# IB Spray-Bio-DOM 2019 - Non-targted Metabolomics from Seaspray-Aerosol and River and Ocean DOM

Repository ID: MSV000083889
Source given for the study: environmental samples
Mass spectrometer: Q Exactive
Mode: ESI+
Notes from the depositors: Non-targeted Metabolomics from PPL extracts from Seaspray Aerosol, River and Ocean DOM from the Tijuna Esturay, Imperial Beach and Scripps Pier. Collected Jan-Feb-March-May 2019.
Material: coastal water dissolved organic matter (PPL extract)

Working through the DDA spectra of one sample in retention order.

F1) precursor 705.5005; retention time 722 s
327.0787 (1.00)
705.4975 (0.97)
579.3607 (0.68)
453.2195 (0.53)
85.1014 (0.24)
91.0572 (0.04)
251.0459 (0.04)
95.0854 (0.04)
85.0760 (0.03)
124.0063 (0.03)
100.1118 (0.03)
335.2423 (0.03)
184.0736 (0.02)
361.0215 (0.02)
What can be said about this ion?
Unassigned.

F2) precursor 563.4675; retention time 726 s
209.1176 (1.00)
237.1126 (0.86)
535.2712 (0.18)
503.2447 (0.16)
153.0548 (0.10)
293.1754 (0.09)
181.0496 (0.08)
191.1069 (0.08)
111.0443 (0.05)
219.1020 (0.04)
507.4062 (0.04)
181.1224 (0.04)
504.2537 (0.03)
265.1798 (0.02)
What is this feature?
Likely formula C35H62O5 ([M+H]+, ion C35H63O5+). (p = 0.96).
Fragment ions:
  111.0443 C6H7O2+
  153.0548 C8H9O3+
  181.0496 C9H9O4+
  191.1069 C12H15O2+
  209.1176 C12H17O3+
  237.1126 C13H17O4+
  293.1754 C17H25O4+

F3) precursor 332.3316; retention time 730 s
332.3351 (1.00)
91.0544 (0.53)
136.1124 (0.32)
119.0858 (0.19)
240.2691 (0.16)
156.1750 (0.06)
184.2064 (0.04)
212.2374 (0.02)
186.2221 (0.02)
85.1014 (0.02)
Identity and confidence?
No confident match or formula.

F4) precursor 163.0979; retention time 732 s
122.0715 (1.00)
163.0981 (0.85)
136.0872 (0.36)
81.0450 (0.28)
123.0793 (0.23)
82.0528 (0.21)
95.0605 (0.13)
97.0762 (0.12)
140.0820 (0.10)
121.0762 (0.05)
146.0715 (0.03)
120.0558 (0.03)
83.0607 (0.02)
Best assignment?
The ion is C8H11N4+. (p = 1.00).
Fragment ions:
  81.0450 C4H5N2+ (loss of C4H6N2)
  95.0605 C5H7N2+ (loss of C3H4N2)
  97.0762 C5H9N2+ (loss of C3H2N2)
  121.0762 C7H9N2+ (loss of CH2N2)
  122.0715 C6H8N3+ (loss of C2H3N)
  123.0793 C6H9N3+•
  136.0872 C7H10N3+ (loss of HCN)
  163.0981 C8H11N4+ precursor

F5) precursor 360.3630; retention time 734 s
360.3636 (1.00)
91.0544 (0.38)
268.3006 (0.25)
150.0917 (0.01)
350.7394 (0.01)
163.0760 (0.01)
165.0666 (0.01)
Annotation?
The ion is C25H46N+. (p = 1.00).
Fragment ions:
  91.0544 C7H7+
  268.3006 C18H38N+ (loss of C7H8)
  360.3636 C25H46N+ precursor

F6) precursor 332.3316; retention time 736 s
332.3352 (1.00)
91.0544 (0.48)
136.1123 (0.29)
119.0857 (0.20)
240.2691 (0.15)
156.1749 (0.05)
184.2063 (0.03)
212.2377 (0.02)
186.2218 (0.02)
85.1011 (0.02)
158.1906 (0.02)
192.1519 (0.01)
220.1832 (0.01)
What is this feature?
No annotation.

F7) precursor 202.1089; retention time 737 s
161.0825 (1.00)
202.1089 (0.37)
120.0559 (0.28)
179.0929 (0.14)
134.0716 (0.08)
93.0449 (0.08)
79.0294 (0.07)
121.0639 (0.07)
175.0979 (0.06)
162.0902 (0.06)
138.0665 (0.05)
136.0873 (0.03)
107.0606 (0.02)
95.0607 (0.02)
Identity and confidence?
The ion is C10H12N5+. (p = 0.99).
Fragment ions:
  79.0294 C4H3N2+
  93.0449 C5H5N2+
  120.0559 C6H6N3+ (loss of C4H6N2)
  134.0716 C7H8N3+ (loss of C3H4N2)
  161.0825 C8H9N4+ (loss of C2H3N)
  175.0979 C9H11N4+ (loss of HCN)
  202.1089 C10H12N5+ precursor

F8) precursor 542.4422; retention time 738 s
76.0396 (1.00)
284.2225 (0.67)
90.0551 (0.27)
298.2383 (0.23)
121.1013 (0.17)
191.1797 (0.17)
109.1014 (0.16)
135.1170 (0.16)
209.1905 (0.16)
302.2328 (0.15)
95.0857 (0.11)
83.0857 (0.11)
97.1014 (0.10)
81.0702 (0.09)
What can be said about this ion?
The ion is C31H60NO6+. Class: Carboxylic acids and derivatives. (p = 0.98).
Fragment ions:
  76.0396 C2H6NO2+
  81.0702 C6H9+
  83.0857 C6H11+
  90.0551 C3H8NO2+
  95.0857 C7H11+
  97.1014 C7H13+
  109.1014 C8H13+
  121.1013 C9H13+
  135.1170 C10H15+
  191.1797 C14H23+
  209.1905 C14H25O+
  284.2225 C16H30NO3+
  298.2383 C17H32NO3+
  302.2328 C16H32NO4+

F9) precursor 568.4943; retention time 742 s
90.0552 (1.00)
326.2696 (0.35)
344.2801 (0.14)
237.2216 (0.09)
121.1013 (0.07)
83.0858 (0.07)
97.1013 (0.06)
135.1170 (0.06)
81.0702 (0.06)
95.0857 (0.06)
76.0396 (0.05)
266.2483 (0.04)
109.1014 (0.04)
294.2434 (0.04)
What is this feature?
The ion is C34H66NO5+. Class: Carboxylic acids and derivatives. (p = 1.00).
Fragment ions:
  76.0396 C2H6NO2+
  81.0702 C6H9+
  83.0858 C6H11+
  90.0552 C3H8NO2+
  95.0857 C7H11+
  97.1013 C7H13+
  121.1013 C9H13+
  135.1170 C10H15+
  237.2216 C16H29O+
  326.2696 C19H36NO3+
  344.2801 C19H38NO4+

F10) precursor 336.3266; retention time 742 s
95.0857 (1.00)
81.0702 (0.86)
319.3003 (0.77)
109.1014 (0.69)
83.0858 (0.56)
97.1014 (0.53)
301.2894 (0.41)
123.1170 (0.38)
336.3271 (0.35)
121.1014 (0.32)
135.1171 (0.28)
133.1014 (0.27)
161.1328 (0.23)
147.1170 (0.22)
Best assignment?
Likely formula C22H41NO ([M+H]+, ion C22H42NO+). (p = 0.95).
Fragment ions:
  81.0702 C6H9+
  83.0858 C6H11+
  95.0857 C7H11+
  97.1014 C7H13+
  109.1014 C8H13+
  121.1014 C9H13+
  123.1170 C9H15+
  133.1014 C10H13+
  135.1171 C10H15+
  147.1170 C11H15+
  161.1328 C12H17+
  301.2894 C22H37+ (loss of H2O + NH3)
  319.3003 C22H39O+ (loss of NH3)
  336.3271 C22H42NO+ precursor

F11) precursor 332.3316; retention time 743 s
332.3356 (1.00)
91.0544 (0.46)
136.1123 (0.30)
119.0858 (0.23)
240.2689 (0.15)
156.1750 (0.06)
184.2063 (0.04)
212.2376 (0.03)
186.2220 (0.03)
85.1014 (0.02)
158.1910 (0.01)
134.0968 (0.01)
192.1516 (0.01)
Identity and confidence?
Not annotated.

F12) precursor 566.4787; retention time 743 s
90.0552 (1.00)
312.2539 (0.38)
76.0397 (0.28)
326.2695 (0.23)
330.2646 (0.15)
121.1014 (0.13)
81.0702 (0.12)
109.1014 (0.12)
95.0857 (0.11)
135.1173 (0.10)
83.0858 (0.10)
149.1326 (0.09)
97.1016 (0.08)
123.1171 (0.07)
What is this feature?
The ion is C34H64NO5+. Class: Carboxylic acids and derivatives. (p = 0.99).
Fragment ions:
  76.0397 C2H6NO2+
  81.0702 C6H9+
  83.0858 C6H11+
  90.0552 C3H8NO2+
  95.0857 C7H11+
  97.1016 C7H13+
  109.1014 C8H13+
  121.1014 C9H13+
  123.1171 C9H15+
  135.1173 C10H15+
  149.1326 C11H17+
  312.2539 C18H34NO3+
  326.2695 C19H36NO3+
  330.2646 C18H36NO4+

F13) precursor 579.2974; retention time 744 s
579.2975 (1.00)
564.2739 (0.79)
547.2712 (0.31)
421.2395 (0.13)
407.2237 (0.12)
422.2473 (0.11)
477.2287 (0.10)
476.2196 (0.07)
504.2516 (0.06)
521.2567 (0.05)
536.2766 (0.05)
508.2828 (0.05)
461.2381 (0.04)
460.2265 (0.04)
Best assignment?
Likely formula C35H38N4O4 ([M+H]+, ion C35H39N4O4+). (p = 0.94).
Chance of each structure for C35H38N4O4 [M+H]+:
  CCC1=C(C)C2=NC1=CC1=C(C)C3=C(O)CC(=C4NC(=C(C)C5=NC(=C2)C(C(C)=O)=C5C)C(C)C4CCC(=O)OC)C3=N1: 0.13
  CCC(O)=C1C2=NC(=C1C)C=C1NC(=C3CC(=O)C4=C(C)C(=CC5=NC(=C2)C(C)=C5CC)N=C34)C(CCC(=O)OC)C1C: 0.06
  other: 0.81
Fragment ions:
  407.2237 C27H27N4+
  421.2395 C28H29N4+
  477.2287 C30H29N4O2+
  547.2712 C34H35N4O3+ (loss of CH4O)
  564.2739 C34H36N4O4+•
  579.2975 C35H39N4O4+ precursor

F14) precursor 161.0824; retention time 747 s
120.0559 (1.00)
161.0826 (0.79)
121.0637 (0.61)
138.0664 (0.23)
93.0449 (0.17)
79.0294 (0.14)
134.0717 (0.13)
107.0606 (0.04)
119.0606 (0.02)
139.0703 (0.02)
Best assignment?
The ion is C8H9N4+. (p = 1.00).
Fragment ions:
  79.0294 C4H3N2+ (loss of C4H6N2)
  93.0449 C5H5N2+ (loss of C3H4N2)
  120.0559 C6H6N3+ (loss of C2H3N)
  121.0637 C6H7N3+•
  134.0717 C7H8N3+ (loss of HCN)
  161.0826 C8H9N4+ precursor

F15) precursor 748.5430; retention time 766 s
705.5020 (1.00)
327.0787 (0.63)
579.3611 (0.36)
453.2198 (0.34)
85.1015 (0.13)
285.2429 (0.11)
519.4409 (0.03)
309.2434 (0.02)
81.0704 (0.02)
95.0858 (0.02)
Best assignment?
Unknown.

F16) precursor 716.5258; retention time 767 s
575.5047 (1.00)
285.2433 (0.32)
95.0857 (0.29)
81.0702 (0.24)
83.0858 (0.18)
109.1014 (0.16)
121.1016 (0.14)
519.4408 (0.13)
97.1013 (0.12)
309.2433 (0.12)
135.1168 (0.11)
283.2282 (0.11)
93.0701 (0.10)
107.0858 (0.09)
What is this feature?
Level 3: PE 34:2 | C39H74NO8P | [M+H]+.
Fragment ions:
  81.0702 C6H9+
  83.0858 C6H11+
  93.0701 C7H9+
  95.0857 C7H11+
  97.1013 C7H13+
  107.0858 C8H11+
  109.1014 C8H13+
  121.1016 C9H13+
  135.1168 C10H15+
  283.2282 C17H31O3+
  285.2433 C17H33O3+
  309.2433 C19H33O3+
  519.4408 C33H59O4+
  575.5047 C37H67O4+

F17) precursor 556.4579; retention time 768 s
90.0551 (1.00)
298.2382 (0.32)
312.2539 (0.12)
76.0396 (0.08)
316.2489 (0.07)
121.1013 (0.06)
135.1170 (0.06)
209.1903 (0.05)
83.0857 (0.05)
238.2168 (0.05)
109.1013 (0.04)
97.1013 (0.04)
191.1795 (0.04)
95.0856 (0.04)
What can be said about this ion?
The ion is C32H62NO6+. Class: Carboxylic acids and derivatives. (p = 0.97).
Fragment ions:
  76.0396 C2H6NO2+
  83.0857 C6H11+
  90.0551 C3H8NO2+
  97.1013 C7H13+
  109.1013 C8H13+
  121.1013 C9H13+
  135.1170 C10H15+
  209.1903 C14H25O+
  238.2168 C15H28NO+
  298.2382 C17H32NO3+
  312.2539 C18H34NO3+
  316.2489 C17H34NO4+

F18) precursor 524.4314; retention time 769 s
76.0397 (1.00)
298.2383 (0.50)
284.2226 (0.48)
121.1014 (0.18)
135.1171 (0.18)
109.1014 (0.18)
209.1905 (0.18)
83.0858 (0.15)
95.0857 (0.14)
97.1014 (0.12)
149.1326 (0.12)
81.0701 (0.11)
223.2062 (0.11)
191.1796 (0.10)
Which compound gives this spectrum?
The ion is C31H58NO5+. Class: Carboxylic acids and derivatives. (p = 1.00).
Fragment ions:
  76.0397 C2H6NO2+
  81.0701 C6H9+
  83.0858 C6H11+
  95.0857 C7H11+
  97.1014 C7H13+
  109.1014 C8H13+
  121.1014 C9H13+
  135.1171 C10H15+
  149.1326 C11H17+
  191.1796 C14H23+
  209.1905 C14H25O+
  223.2062 C15H27O+
  284.2226 C16H30NO3+
  298.2383 C17H32NO3+

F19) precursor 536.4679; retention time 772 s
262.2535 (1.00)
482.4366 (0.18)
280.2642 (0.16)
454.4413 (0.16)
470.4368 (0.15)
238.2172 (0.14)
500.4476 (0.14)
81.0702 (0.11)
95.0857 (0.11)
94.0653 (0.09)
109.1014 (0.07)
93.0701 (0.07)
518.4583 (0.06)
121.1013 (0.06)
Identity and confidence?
[M+H]+ of Cer 33:3;O3, C33H61NO4. (p = 0.91).
Fragment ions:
  81.0702 C6H9+
  93.0701 C7H9+
  94.0653 C6H8N+
  95.0857 C7H11+
  109.1014 C8H13+
  121.1013 C9H13+
  238.2172 C15H28NO+
  262.2535 C18H32N+
  280.2642 C18H34NO+
  454.4413 C32H56N+ (loss of CH6O4)
  470.4368 C32H56NO+ (loss of CH6O3)
  482.4366 C33H56NO+ (loss of 3 H2O)
  500.4476 C33H58NO2+ (loss of 2 H2O)
  518.4583 C33H60NO3+ (loss of H2O)

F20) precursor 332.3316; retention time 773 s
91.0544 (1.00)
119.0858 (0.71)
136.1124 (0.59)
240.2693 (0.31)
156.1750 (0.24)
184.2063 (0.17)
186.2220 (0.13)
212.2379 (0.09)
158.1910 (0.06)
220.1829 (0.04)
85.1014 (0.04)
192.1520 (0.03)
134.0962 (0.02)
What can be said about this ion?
No confident match or formula.

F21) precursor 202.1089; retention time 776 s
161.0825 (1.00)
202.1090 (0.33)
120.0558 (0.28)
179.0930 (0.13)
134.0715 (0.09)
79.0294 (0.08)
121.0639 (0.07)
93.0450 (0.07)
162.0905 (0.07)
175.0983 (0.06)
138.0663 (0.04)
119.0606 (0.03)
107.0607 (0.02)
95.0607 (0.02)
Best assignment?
The ion is C10H12N5+. (p = 0.99).
Fragment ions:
  79.0294 C4H3N2+
  93.0450 C5H5N2+
  120.0558 C6H6N3+ (loss of C4H6N2)
  134.0715 C7H8N3+ (loss of C3H4N2)
  161.0825 C8H9N4+ (loss of C2H3N)
  175.0983 C9H11N4+ (loss of HCN)
  202.1090 C10H12N5+ precursor

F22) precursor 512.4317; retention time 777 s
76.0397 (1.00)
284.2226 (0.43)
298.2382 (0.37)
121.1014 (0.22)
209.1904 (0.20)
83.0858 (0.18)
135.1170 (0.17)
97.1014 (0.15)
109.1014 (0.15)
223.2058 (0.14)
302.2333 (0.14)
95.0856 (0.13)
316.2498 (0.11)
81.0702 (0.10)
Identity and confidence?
Likely formula C30H57NO5 ([M+H]+, ion C30H58NO5+). Class: Carboxylic acids and derivatives. (p = 0.99).
Chance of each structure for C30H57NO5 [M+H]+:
  2-(8-tetradecanoyloxytetradecanoylamino)acetic acid, CCCCCCCCCCCCCC(=O)OC(CCCCCC)CCCCCCC(=O)NCC(=O)O: 0.18
  2-(8-tridecanoyloxypentadecanoylamino)acetic acid, CCCCCCCCCCCCC(=O)OC(CCCCCCC)CCCCCCC(=O)NCC(=O)O: 0.04
  other: 0.78
Fragment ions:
  76.0397 C2H6NO2+
  81.0702 C6H9+
  83.0858 C6H11+
  95.0856 C7H11+
  97.1014 C7H13+
  109.1014 C8H13+
  121.1014 C9H13+
  135.1170 C10H15+
  209.1904 C14H25O+
  223.2058 C15H27O+
  284.2226 C16H30NO3+
  298.2382 C17H32NO3+
  302.2333 C16H32NO4+

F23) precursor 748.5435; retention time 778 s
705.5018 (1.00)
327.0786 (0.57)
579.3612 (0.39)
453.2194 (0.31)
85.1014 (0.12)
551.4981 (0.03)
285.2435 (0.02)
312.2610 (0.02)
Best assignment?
Unassigned.

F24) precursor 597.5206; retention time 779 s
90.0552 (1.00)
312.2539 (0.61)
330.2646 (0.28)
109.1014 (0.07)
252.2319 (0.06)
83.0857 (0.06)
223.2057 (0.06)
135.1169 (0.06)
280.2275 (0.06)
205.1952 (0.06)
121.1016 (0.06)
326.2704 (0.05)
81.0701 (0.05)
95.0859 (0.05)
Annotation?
The ion is C35H69N2O5+. Class: Carboxylic acids and derivatives. (p = 0.94).
Fragment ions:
  81.0701 C6H9+
  83.0857 C6H11+
  90.0552 C3H8NO2+
  95.0859 C7H11+
  109.1014 C8H13+
  121.1016 C9H13+
  135.1169 C10H15+
  205.1952 C15H25+
  223.2057 C15H27O+
  252.2319 C16H30NO+
  280.2275 C17H30NO2+
  312.2539 C18H34NO3+
  326.2704 C19H36NO3+
  330.2646 C18H36NO4+

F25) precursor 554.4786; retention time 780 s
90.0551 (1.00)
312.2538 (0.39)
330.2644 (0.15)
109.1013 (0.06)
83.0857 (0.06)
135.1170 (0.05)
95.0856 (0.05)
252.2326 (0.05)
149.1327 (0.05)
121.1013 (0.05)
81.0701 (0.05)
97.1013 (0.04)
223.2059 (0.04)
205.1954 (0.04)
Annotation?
Likely formula C33H63NO5 ([M+H]+, ion C33H64NO5+). Class: Carboxylic acids and derivatives. (p = 1.00).
Chance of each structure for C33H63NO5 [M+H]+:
  COC(=O)CNC(=O)CC(CCCCCCCCCC(C)C)OC(=O)CCCCCCCCCCCC(C)C (in silico): 0.21
  other: 0.79
Fragment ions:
  81.0701 C6H9+
  83.0857 C6H11+
  90.0551 C3H8NO2+
  95.0856 C7H11+
  97.1013 C7H13+
  109.1013 C8H13+
  121.1013 C9H13+
  135.1170 C10H15+
  149.1327 C11H17+
  205.1954 C15H25+
  223.2059 C15H27O+
  252.2326 C16H30NO+
  312.2538 C18H34NO3+
  330.2644 C18H36NO4+

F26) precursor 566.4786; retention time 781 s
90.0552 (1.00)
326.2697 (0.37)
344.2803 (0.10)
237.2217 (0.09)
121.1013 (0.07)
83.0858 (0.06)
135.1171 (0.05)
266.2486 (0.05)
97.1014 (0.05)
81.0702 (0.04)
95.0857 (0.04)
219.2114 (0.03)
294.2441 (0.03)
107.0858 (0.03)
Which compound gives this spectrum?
The ion is C34H64NO5+. (p = 0.99).
Fragment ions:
  81.0702 C6H9+
  83.0858 C6H11+
  90.0552 C3H8NO2+
  97.1014 C7H13+
  121.1013 C9H13+
  135.1171 C10H15+
  237.2217 C16H29O+
  266.2486 C17H32NO+
  326.2697 C19H36NO3+
  344.2803 C19H38NO4+

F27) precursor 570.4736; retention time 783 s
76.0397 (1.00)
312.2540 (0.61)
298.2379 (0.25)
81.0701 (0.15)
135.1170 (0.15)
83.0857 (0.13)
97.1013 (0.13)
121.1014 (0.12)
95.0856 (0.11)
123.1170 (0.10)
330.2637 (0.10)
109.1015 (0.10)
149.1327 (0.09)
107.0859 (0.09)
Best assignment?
Best ion formula, uncertain: C33H64NO6+. Class: Carboxylic acids and derivatives. (p = 0.80).
Fragment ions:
  76.0397 C2H6NO2+
  81.0701 C6H9+
  83.0857 C6H11+
  95.0856 C7H11+
  97.1013 C7H13+
  107.0859 C8H11+
  109.1015 C8H13+
  121.1014 C9H13+
  123.1170 C9H15+
  135.1170 C10H15+
  149.1327 C11H17+
  298.2379 C17H32NO3+
  312.2540 C18H34NO3+
  330.2637 C18H36NO4+

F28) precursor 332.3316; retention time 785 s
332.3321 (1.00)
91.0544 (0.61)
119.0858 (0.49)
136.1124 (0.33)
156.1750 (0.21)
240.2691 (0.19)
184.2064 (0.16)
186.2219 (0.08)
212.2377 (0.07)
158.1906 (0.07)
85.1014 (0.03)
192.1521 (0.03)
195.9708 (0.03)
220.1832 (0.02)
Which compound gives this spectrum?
The ion is C23H42N+. Class: Benzene and substituted derivatives. (p = 1.00).
Fragment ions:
  85.1014 C6H13+
  91.0544 C7H7+
  119.0858 C9H11+
  136.1124 C9H14N+
  156.1750 C10H22N+
  158.1906 C10H24N+
  184.2064 C12H26N+
  186.2219 C12H28N+
  212.2377 C14H30N+
  240.2691 C16H34N+ (loss of C7H8)
  332.3321 C23H42N+ precursor

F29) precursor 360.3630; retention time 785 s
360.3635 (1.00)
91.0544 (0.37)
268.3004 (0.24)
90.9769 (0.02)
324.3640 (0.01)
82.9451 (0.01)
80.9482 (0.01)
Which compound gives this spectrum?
The ion is C25H46N+. Class: Benzene and substituted derivatives. (p = 1.00).
Fragment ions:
  91.0544 C7H7+
  268.3004 C18H38N+ (loss of C7H8)
  360.3635 C25H46N+ precursor

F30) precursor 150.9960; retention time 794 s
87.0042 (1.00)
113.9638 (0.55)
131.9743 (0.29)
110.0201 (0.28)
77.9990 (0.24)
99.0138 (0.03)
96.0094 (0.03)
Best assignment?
Unknown.

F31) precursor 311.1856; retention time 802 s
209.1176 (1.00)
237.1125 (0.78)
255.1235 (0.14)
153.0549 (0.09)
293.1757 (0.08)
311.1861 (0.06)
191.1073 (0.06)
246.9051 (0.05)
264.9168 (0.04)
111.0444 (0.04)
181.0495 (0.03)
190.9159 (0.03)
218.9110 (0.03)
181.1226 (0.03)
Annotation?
Best ion formula, uncertain: C17H27O5+. (p = 0.83).
Fragment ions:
  111.0444 C6H7O2+
  153.0549 C8H9O3+
  191.1073 C12H15O2+
  209.1176 C12H17O3+
  237.1125 C13H17O4+ (loss of C4H10O)
  255.1235 C13H19O5+ (loss of C4H8)
  293.1757 C17H25O4+ (loss of H2O)
  311.1861 C17H27O5+ precursor
